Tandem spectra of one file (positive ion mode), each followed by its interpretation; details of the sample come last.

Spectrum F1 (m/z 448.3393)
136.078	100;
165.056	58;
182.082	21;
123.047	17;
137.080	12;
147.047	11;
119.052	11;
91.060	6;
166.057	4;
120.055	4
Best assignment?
[M+H]+ of C27H45NO4; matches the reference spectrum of c1(O)ccc(CC(NC(=O)CCCCCCCCCCCCCCCCC)C(=O)O)cc1. The spectrum does not place double bonds or branches. Retention 8.4 min.
Annotated peaks: 165.056 = C9H9O3+; 182.082 = C9H12NO3+

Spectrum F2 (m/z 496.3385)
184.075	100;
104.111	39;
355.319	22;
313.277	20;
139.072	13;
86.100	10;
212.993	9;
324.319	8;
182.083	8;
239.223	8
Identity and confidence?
Composition C24H51NO7P+; not identified further. Class: Glycerophospholipids. Retention 7.6 min.
Annotated peaks: 182.083 = C9H12NO3+; 184.075 = C5H15NO4P+; 313.277 = C22H35N+•

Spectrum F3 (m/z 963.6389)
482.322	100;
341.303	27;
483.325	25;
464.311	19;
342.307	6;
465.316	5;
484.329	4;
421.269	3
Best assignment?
Composition C46H97N2O14P2+; not identified further. Class: Glycerophospholipids. Retention 7.2 min.

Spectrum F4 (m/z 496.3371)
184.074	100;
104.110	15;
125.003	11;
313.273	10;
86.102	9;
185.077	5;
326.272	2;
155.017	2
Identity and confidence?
Composition C24H51NO7P+; not identified further. Class: Glycerophospholipids. Retention 7.0 min.
Annotated peaks: 184.074 = C5H15NO4P+

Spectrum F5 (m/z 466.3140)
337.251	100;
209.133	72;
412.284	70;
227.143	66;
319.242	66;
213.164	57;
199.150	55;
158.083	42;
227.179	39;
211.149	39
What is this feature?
Level 2: glycocholic acid | C26H43NO6 | [M+H]+ | CC(CCC(=O)NCC(=O)O)C1CCC2C3C(O)CC4CC(O)CCC4(C)C3CC(O)C12C. Belongs to Steroids and steroid derivatives. Retention 5.0 min.
Annotated peaks: 158.083 = C7H12NO3+; 199.150 = C15H19+; 209.133 = C16H17+; 211.149 = C16H19+; 213.164 = C16H21+; 227.143 = C16H19O+; 412.284 = C23H40O6+•

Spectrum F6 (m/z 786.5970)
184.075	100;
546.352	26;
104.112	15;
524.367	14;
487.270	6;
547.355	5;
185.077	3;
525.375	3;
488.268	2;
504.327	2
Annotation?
[M+H]+ of PC 36:2, C44H84NO8P (rule-based lipid annotation). Retention 7.2 min.

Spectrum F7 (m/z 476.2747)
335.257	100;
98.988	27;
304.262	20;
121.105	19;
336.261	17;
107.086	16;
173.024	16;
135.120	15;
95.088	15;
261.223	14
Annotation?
lysophosphatidylethanolamine; LPE 18:3; C23H42NO7P; [M+H]+. The chain is known only by its carbons and double bonds. Retention 6.1 min.
Annotated peaks: 107.086 = C8H11+

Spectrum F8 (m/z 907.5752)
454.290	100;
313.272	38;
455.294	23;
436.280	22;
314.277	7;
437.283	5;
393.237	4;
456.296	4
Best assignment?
Composition C42H89N2O14P2+; not identified further. Class: Glycerophospholipids. Retention 6.5 min.

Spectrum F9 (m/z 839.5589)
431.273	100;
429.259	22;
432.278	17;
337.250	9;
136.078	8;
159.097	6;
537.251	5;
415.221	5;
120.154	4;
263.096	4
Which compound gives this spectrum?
Composition C48H80NaO10+; not identified further. Retention 5.2 min.
Annotated peaks: 429.259 = C33H33+

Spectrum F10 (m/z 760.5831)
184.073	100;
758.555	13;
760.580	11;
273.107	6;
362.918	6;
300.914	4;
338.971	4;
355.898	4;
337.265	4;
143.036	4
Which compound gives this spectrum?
[M+H]+ of PC 34:1, C42H82NO8P (rule-based lipid annotation). Sum composition; the individual chains are not resolved. Retention 10.1 min.
Annotated peaks: 184.073 = C5H15NO4P+; 760.580 = C42H83NO8P+ (precursor)

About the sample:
Species: Mus musculus
Acquired on: maXis 4G
Material: duodenum
Treatment: glycocholic acid gavage
Extract: methanol-water (7:3)
Project: Bile acids gavage experiment
Keywords: bile acids, mice
